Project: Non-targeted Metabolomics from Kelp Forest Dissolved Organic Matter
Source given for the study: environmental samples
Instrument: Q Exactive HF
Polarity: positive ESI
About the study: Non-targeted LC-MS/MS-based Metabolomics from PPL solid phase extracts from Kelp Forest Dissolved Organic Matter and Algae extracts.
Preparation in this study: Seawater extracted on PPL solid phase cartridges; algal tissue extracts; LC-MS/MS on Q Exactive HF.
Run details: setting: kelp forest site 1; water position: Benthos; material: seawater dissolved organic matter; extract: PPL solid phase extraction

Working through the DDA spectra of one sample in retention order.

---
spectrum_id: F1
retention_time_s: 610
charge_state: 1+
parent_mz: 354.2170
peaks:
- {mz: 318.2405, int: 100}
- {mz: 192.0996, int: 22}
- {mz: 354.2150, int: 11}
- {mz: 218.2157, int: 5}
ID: No confident match or formula.

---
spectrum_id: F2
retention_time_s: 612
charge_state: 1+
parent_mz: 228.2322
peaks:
- {mz: 228.2322, int: 100, annotation: "precursor"}
- {mz: 130.1592, int: 23, annotation: "C8H20N+ loss of C6H10O"}
- {mz: 172.1696, int: 12, annotation: "C10H22NO+ loss of C4H8"}
- {mz: 116.1073, int: 6, annotation: "C6H14NO+ loss of C8H16"}
- {mz: 71.0862, int: 4, annotation: "C5H11+ loss of C9H19NO"}
- {mz: 74.0970, int: 2, annotation: "C4H12N+ loss of C10H18O"}
- {mz: 57.0706, int: 2, annotation: "C4H9+ loss of C10H21NO"}
- {mz: 99.0809, int: 2, annotation: "C6H11O+ loss of C8H19N"}
- {mz: 98.0970, int: 2, annotation: "C6H12N+ loss of C8H18O"}
- {mz: 216.9920, int: 1}
- {mz: 57.0564, int: 1}
ID: Likely formula C14H29NO ([M+H]+, ion C14H30NO+). Likely class: Fatty Acyls.

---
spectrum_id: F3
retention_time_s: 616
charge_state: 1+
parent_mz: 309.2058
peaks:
- {mz: 193.1223, int: 100, annotation: "C12H17O2+ loss of C6H12O2"}
- {mz: 137.0598, int: 94, annotation: "C8H9O2+ loss of C10H20O2"}
- {mz: 57.0706, int: 87, annotation: "C4H9+"}
- {mz: 115.0392, int: 85, annotation: "C5H7O3+ loss of C13H22O"}
- {mz: 221.1164, int: 50}
- {mz: 165.0549, int: 41, annotation: "C9H9O3+ loss of C9H20O"}
- {mz: 133.1013, int: 38, annotation: "C10H13+ loss of C8H16O4"}
- {mz: 179.1064, int: 32, annotation: "C11H15O2+ loss of C7H14O2"}
- {mz: 81.0704, int: 28, annotation: "C6H9+"}
- {mz: 281.2115, int: 25, annotation: "C17H29O3+ loss of CO"}
- {mz: 175.1120, int: 25, annotation: "C12H15O+ loss of C6H14O3"}
- {mz: 95.0858, int: 22, annotation: "C7H11+"}
- {mz: 119.0858, int: 22, annotation: "C9H11+ loss of C9H18O4"}
- {mz: 83.0860, int: 22, annotation: "C6H11+"}
- {mz: 107.0858, int: 21, annotation: "C8H11+"}
- {mz: 147.1169, int: 21, annotation: "C11H15+ loss of C7H14O4"}
- {mz: 85.0286, int: 20, annotation: "C4H5O2+"}
- {mz: 161.0962, int: 20, annotation: "C11H13O+ loss of C7H16O3"}
ID: Ion formula C18H29O4+; adduct and structure open.

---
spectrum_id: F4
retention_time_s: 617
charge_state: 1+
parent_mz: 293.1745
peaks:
- {mz: 233.1535, int: 100, annotation: "C15H21O2+ loss of C2H4O2"}
- {mz: 101.0601, int: 97, annotation: "C5H9O2+ loss of C12H16O2"}
- {mz: 129.0547, int: 68, annotation: "C6H9O3+ loss of C11H16O"}
- {mz: 261.1484, int: 67, annotation: "C16H21O3+ loss of CH4O"}
- {mz: 191.1066, int: 28, annotation: "C12H15O2+ loss of C5H10O2"}
- {mz: 59.0498, int: 15, annotation: "C3H7O+"}
- {mz: 95.0858, int: 4, annotation: "C7H11+ loss of C10H14O4"}
- {mz: 55.0185, int: 4, annotation: "C3H3O+"}
ID: Likely formula C17H24O4 ([M+H]+, ion C17H25O4+).
Ranked candidates for C17H24O4 [M+H]+: COC(=O)CCCC(=O)c1cc(C(C)C)c(OC)cc1C (11%); methyl 5-(4-ethoxy-2,3,6-trimethylphenyl)-5-oxopentanoate, CCOc1cc(C)c(C(=O)CCCC(=O)OC)c(C)c1C (6%); none of these (83%)

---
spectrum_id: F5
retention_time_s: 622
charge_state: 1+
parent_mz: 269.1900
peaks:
- {mz: 269.1901, int: 100, annotation: "precursor"}
- {mz: 254.1662, int: 17, annotation: "C18H22O+•"}
- {mz: 213.1273, int: 12, annotation: "C15H17O+ loss of C4H8"}
- {mz: 227.1424, int: 10}
- {mz: 95.0861, int: 9, annotation: "C7H11+ loss of C12H14O"}
- {mz: 69.0705, int: 9, annotation: "C5H9+"}
- {mz: 185.1326, int: 8, annotation: "C14H17+ loss of C5H8O"}
- {mz: 209.1326, int: 8, annotation: "C16H17+ loss of C3H8O"}
- {mz: 109.1012, int: 7, annotation: "C8H13+ loss of C11H12O"}
- {mz: 57.0706, int: 7, annotation: "C4H9+"}
- {mz: 157.1015, int: 7, annotation: "C12H13+ loss of C7H12O"}
- {mz: 97.0655, int: 6, annotation: "C6H9O+ loss of C13H16"}
- {mz: 199.1116, int: 6, annotation: "C14H15O+ loss of C5H10"}
- {mz: 111.0811, int: 6, annotation: "C7H11O+ loss of C12H14"}
- {mz: 81.0704, int: 6, annotation: "C6H9+ loss of C13H16O"}
- {mz: 171.0806, int: 6, annotation: "C12H11O+ loss of C7H14"}
- {mz: 173.1324, int: 6, annotation: "C13H17+ loss of C6H8O"}
- {mz: 195.1171, int: 5, annotation: "C15H15+ loss of C4H10O"}
ID: Ion formula C19H25O+; adduct and structure open.

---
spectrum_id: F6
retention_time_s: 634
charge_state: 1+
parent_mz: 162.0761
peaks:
- {mz: 73.0290, int: 100, annotation: "C3H5O2+ loss of C3H7NO2"}
- {mz: 116.0709, int: 37, annotation: "C5H10NO2+ loss of CH2O2"}
- {mz: 70.0658, int: 11, annotation: "C4H8N+ loss of C2H4O4"}
- {mz: 162.0762, int: 5, annotation: "precursor"}
ID: Ion formula C6H12NO4+; adduct and structure open.

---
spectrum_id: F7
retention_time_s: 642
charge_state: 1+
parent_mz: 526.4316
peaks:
- {mz: 89.0602, int: 100}
- {mz: 133.0861, int: 54}
- {mz: 74.0970, int: 45}
- {mz: 57.0707, int: 12, annotation: "C4H9+"}
- {mz: 177.1119, int: 9}
- {mz: 219.0495, int: 7}
- {mz: 71.0862, int: 6, annotation: "C5H11+"}
- {mz: 327.2023, int: 6, annotation: "C14H31O8+ loss of C13H29N"}
ID: Ion formula C27H60NO8+; adduct and structure open.

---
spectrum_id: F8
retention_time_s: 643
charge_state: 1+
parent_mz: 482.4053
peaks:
- {mz: 89.0602, int: 100}
- {mz: 133.0861, int: 37}
- {mz: 74.0970, int: 29}
- {mz: 57.0706, int: 14, annotation: "C4H9+"}
- {mz: 71.0861, int: 13, annotation: "C5H11+"}
- {mz: 177.1123, int: 10}
- {mz: 283.1756, int: 8, annotation: "C12H27O7+ loss of C13H29N"}
- {mz: 85.1019, int: 7, annotation: "C6H13+"}
ID: Ion formula C25H56NO7+; adduct and structure open. Likely class: Organooxygen compounds.

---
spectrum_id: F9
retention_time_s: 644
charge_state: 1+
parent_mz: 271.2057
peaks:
- {mz: 271.2059, int: 100, annotation: "precursor"}
- {mz: 95.0860, int: 13, annotation: "C7H11+ loss of C12H16O"}
- {mz: 147.0806, int: 11, annotation: "C10H11O+ loss of C9H16"}
- {mz: 109.1015, int: 10, annotation: "C8H13+ loss of C11H14O"}
- {mz: 215.1427, int: 9, annotation: "C15H19O+ loss of C4H8"}
- {mz: 253.1936, int: 9}
- {mz: 197.1318, int: 7}
- {mz: 187.1125, int: 7, annotation: "C13H15O+ loss of C6H12"}
- {mz: 229.1593, int: 6, annotation: "C16H21O+ loss of C3H6"}
- {mz: 159.1170, int: 5, annotation: "C12H15+ loss of C7H12O"}
- {mz: 189.1278, int: 5, annotation: "C13H17O+ loss of C6H10"}
- {mz: 81.0707, int: 5, annotation: "C6H9+ loss of C13H18O"}
- {mz: 69.0706, int: 5, annotation: "C5H9+"}
- {mz: 161.0963, int: 5, annotation: "C11H13O+ loss of C8H14"}
- {mz: 145.1013, int: 5, annotation: "C11H13+ loss of C8H14O"}
- {mz: 147.1166, int: 5, annotation: "C11H15+ loss of C8H12O"}
- {mz: 211.1484, int: 5, annotation: "C16H19+ loss of C3H8O"}
- {mz: 133.1015, int: 5, annotation: "C10H13+ loss of C9H14O"}
ID: Ion formula C19H27O+; adduct and structure open.

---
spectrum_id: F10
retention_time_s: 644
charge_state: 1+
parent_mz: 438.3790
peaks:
- {mz: 89.0602, int: 100}
- {mz: 133.0862, int: 44}
- {mz: 74.0971, int: 27}
- {mz: 57.0705, int: 19, annotation: "C4H9+"}
- {mz: 239.1487, int: 16, annotation: "C10H23O6+ loss of C13H29N"}
- {mz: 71.0862, int: 15, annotation: "C5H11+"}
- {mz: 85.1017, int: 9, annotation: "C6H13+"}
- {mz: 177.1119, int: 7}
- {mz: 151.0964, int: 4, annotation: "C6H15O4+"}
ID: Ion formula C23H52NO6+; adduct and structure open. Likely class: Organooxygen compounds.

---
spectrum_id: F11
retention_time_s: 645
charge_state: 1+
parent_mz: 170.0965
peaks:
- {mz: 170.0965, int: 100, annotation: "precursor"}
- {mz: 93.0578, int: 13, annotation: "C6H7N+•"}
- {mz: 92.0500, int: 12, annotation: "C6H6N+ loss of C6H6"}
- {mz: 114.1280, int: 3}
- {mz: 153.0697, int: 1, annotation: "C12H9+ loss of NH3"}
- {mz: 73.1029, int: 1}
- {mz: 84.0405, int: 1}
ID: Ion formula C12H12N+; adduct and structure open. Likely class: Benzene and substituted derivatives.

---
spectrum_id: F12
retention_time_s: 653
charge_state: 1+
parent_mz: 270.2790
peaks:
- {mz: 270.2793, int: 100, annotation: "precursor"}
- {mz: 71.0861, int: 58, annotation: "C5H11+ loss of C12H25NO"}
- {mz: 158.1539, int: 52, annotation: "C9H20NO+ loss of C8H16"}
- {mz: 57.0706, int: 51, annotation: "C4H9+"}
- {mz: 218.1460, int: 14}
- {mz: 218.1214, int: 8}
- {mz: 55.0671, int: 3}
- {mz: 257.1986, int: 3}
- {mz: 201.9144, int: 3}
ID: Likely formula C17H35NO ([M+H]+, ion C17H36NO+).
Ranked candidates for C17H35NO [M+H]+: N,N-bis(2-ethylhexyl)formamide, CCCCC(CC)CN(C=O)CC(CC)CCCC (28%); N,N-dioctylformamide, CCCCCCCCN(C=O)CCCCCCCC (6%); N-octylnonanamide, CCCCCCCCNC(=O)CCCCCCCC (4%); none of these (62%)

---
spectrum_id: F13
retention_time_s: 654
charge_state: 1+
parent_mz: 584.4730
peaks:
- {mz: 89.0601, int: 100, annotation: "C4H9O2+"}
- {mz: 74.0970, int: 49}
- {mz: 133.0860, int: 39, annotation: "C6H13O3+"}
- {mz: 57.0705, int: 28, annotation: "C4H9+"}
- {mz: 71.0860, int: 21, annotation: "C5H11+"}
- {mz: 85.1016, int: 15, annotation: "C6H13+"}
- {mz: 216.8064, int: 10}
- {mz: 177.1119, int: 9, annotation: "C8H17O4+"}
- {mz: 73.0653, int: 6, annotation: "C4H9O+"}
- {mz: 87.0446, int: 4, annotation: "C4H7O2+"}
ID: Ion formula C30H66NO9+; adduct and structure open.

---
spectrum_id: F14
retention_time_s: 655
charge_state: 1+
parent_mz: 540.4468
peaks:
- {mz: 89.0602, int: 100}
- {mz: 74.0970, int: 52}
- {mz: 133.0861, int: 42}
- {mz: 57.0706, int: 23, annotation: "C4H9+"}
- {mz: 71.0862, int: 18, annotation: "C5H11+"}
- {mz: 85.1017, int: 11, annotation: "C6H13+"}
- {mz: 177.1120, int: 9}
- {mz: 73.0656, int: 4, annotation: "C4H9O+"}
ID: Ion formula C28H62NO8+; adduct and structure open. Likely class: Organooxygen compounds.

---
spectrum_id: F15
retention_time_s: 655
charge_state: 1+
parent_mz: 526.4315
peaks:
- {mz: 74.0970, int: 100}
- {mz: 89.0603, int: 64}
- {mz: 133.0862, int: 40}
- {mz: 57.0705, int: 11, annotation: "C4H9+"}
- {mz: 177.1119, int: 8}
- {mz: 327.2005, int: 6}
ID: Ion formula C27H60NO8+; adduct and structure open.

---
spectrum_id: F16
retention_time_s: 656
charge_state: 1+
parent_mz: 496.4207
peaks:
- {mz: 89.0602, int: 100}
- {mz: 133.0860, int: 34}
- {mz: 57.0705, int: 27, annotation: "C4H9+"}
- {mz: 71.0861, int: 25, annotation: "C5H11+"}
- {mz: 74.0970, int: 24}
- {mz: 85.1017, int: 15, annotation: "C6H13+"}
- {mz: 177.1122, int: 9}
- {mz: 283.1746, int: 5}
ID: Ion formula C26H58NO7+; adduct and structure open. Likely class: Organooxygen compounds.

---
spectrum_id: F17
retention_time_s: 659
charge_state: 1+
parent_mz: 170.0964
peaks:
- {mz: 170.0964, int: 100, annotation: "precursor"}
- {mz: 92.0499, int: 14, annotation: "C6H6N+ loss of C6H6"}
- {mz: 93.0577, int: 12, annotation: "C6H7N+•"}
- {mz: 114.1279, int: 5}
- {mz: 67.0471, int: 1}
ID: Ion formula C12H12N+; adduct and structure open. Likely class: Benzene and substituted derivatives.

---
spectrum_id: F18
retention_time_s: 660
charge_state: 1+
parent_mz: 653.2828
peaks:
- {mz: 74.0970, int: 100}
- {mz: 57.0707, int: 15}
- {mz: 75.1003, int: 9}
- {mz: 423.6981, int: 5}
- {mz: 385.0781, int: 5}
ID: No confident match or formula.

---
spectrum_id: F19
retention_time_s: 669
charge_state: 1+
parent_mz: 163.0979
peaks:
- {mz: 163.0980, int: 100, annotation: "precursor"}
- {mz: 122.0715, int: 100, annotation: "C6H8N3+ loss of C2H3N"}
- {mz: 54.0346, int: 71, annotation: "C3H4N+ loss of C5H7N3"}
- {mz: 81.0453, int: 62, annotation: "C4H5N2+ loss of C4H6N2"}
- {mz: 136.0871, int: 42, annotation: "C7H10N3+ loss of HCN"}
- {mz: 95.0610, int: 10, annotation: "C5H7N2+ loss of C3H4N2"}
- {mz: 123.0795, int: 9}
- {mz: 107.0859, int: 8}
- {mz: 82.0531, int: 7}
- {mz: 140.0820, int: 6}
- {mz: 121.0767, int: 5, annotation: "C7H9N2+ loss of CH2N2"}
ID: Ion formula C8H11N4+; adduct and structure open.

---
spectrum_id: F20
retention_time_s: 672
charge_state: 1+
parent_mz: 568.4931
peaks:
- {mz: 74.0971, int: 100, annotation: "C4H12N+"}
- {mz: 90.0554, int: 47, annotation: "C3H8NO2+"}
- {mz: 284.2949, int: 14, annotation: "C18H38NO+"}
- {mz: 57.0706, int: 12, annotation: "C4H9+"}
- {mz: 285.2993, int: 12}
- {mz: 97.1016, int: 5, annotation: "C7H13+"}
ID: Likely formula C34H65NO5 ([M+H]+, ion C34H66NO5+). Likely class: Carboxylic acids and derivatives.

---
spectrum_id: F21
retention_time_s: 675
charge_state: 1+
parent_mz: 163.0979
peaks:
- {mz: 122.0715, int: 100, annotation: "C6H8N3+ loss of C2H3N"}
- {mz: 54.0345, int: 73, annotation: "C3H4N+ loss of C5H7N3"}
- {mz: 163.0982, int: 71, annotation: "precursor"}
- {mz: 81.0452, int: 69, annotation: "C4H5N2+ loss of C4H6N2"}
- {mz: 136.0871, int: 47, annotation: "C7H10N3+ loss of HCN"}
- {mz: 95.0609, int: 16, annotation: "C5H7N2+ loss of C3H4N2"}
- {mz: 123.0795, int: 9}
- {mz: 107.0858, int: 8}
- {mz: 89.8622, int: 6}
- {mz: 82.0535, int: 6}
ID: Ion formula C8H11N4+; adduct and structure open.

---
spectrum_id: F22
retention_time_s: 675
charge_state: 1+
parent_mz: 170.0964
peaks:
- {mz: 170.0965, int: 100, annotation: "precursor"}
- {mz: 92.0499, int: 12, annotation: "C6H6N+ loss of C6H6"}
- {mz: 93.0579, int: 10, annotation: "C6H7N+•"}
- {mz: 114.1280, int: 5}
- {mz: 124.0875, int: 2}
- {mz: 57.0452, int: 1}
- {mz: 153.0706, int: 1, annotation: "C12H9+ loss of NH3"}
- {mz: 113.1208, int: 1}
ID: Ion formula C12H12N+; adduct and structure open. Likely class: Benzene and substituted derivatives.

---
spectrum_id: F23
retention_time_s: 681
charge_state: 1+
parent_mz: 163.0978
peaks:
- {mz: 122.0715, int: 100, annotation: "C6H8N3+ loss of C2H3N"}
- {mz: 163.0979, int: 80, annotation: "precursor"}
- {mz: 81.0453, int: 61, annotation: "C4H5N2+ loss of C4H6N2"}
- {mz: 54.0345, int: 56, annotation: "C3H4N+ loss of C5H7N3"}
- {mz: 136.0870, int: 39, annotation: "C7H10N3+ loss of HCN"}
- {mz: 95.0606, int: 12, annotation: "C5H7N2+ loss of C3H4N2"}
- {mz: 82.0530, int: 9}
- {mz: 123.0793, int: 7}
- {mz: 140.0819, int: 6}
- {mz: 121.0762, int: 4, annotation: "C7H9N2+ loss of CH2N2"}
ID: Ion formula C8H11N4+; adduct and structure open.

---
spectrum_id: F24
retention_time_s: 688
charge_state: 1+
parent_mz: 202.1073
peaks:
- {mz: 73.0290, int: 100, annotation: "C3H5O2+ loss of C6H11NO2"}
- {mz: 202.1076, int: 50, annotation: "precursor"}
- {mz: 130.0865, int: 41, annotation: "C6H12NO2+ loss of C3H4O2"}
- {mz: 161.0822, int: 18, annotation: "C7H13O4+ loss of C2H3N"}
ID: Ion formula C9H16NO4+; adduct and structure open.

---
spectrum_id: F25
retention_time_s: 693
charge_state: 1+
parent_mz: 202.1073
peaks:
- {mz: 73.0290, int: 100, annotation: "C3H5O2+ loss of C6H11NO2"}
- {mz: 202.1075, int: 47, annotation: "precursor"}
- {mz: 130.0864, int: 46, annotation: "C6H12NO2+ loss of C3H4O2"}
- {mz: 161.0823, int: 18}
ID: Ion formula C9H16NO4+; adduct and structure open.

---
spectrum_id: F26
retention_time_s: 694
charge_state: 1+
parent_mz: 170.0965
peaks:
- {mz: 170.0965, int: 100, annotation: "precursor"}
- {mz: 93.0577, int: 12, annotation: "C6H7N+•"}
- {mz: 92.0501, int: 11, annotation: "C6H6N+ loss of C6H6"}
- {mz: 114.1281, int: 4}
- {mz: 153.0703, int: 2, annotation: "C12H9+ loss of NH3"}
- {mz: 104.8560, int: 1}
ID: Ion formula C12H12N+; adduct and structure open. Likely class: Benzene and substituted derivatives.

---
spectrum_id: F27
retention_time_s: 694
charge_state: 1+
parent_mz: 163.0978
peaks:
- {mz: 163.0980, int: 100, annotation: "precursor"}
- {mz: 122.0714, int: 80, annotation: "C6H8N3+ loss of C2H3N"}
- {mz: 81.0453, int: 69, annotation: "C4H5N2+ loss of C4H6N2"}
- {mz: 54.0346, int: 68, annotation: "C3H4N+ loss of C5H7N3"}
- {mz: 136.0870, int: 46, annotation: "C7H10N3+ loss of HCN"}
- {mz: 73.0290, int: 20}
- {mz: 74.0323, int: 17}
- {mz: 95.0610, int: 13, annotation: "C5H7N2+ loss of C3H4N2"}
- {mz: 123.0795, int: 9, annotation: "C6H9N3+•"}
- {mz: 117.0742, int: 7}
- {mz: 82.0532, int: 7}
- {mz: 121.0763, int: 6, annotation: "C7H9N2+ loss of CH2N2"}
- {mz: 146.0717, int: 5, annotation: "C8H8N3+ loss of NH3"}
- {mz: 97.0764, int: 5, annotation: "C5H9N2+ loss of C3H2N2"}
- {mz: 105.0338, int: 4}
- {mz: 140.0810, int: 4}
ID: Ion formula C8H11N4+; adduct and structure open.

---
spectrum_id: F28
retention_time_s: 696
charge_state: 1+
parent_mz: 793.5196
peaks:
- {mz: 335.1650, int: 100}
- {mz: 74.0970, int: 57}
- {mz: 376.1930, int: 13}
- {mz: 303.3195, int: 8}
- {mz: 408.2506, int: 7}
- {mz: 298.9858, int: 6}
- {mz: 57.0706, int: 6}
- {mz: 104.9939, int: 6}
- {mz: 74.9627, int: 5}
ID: Not annotated.

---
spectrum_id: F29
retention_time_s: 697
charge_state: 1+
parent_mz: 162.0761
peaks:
- {mz: 73.0290, int: 100, annotation: "C3H5O2+ loss of C3H7NO2"}
- {mz: 116.0709, int: 35, annotation: "C5H10NO2+ loss of CH2O2"}
- {mz: 70.0658, int: 11, annotation: "C4H8N+ loss of C2H4O4"}
- {mz: 162.0760, int: 5, annotation: "precursor"}
ID: Ion formula C6H12NO4+; adduct and structure open.
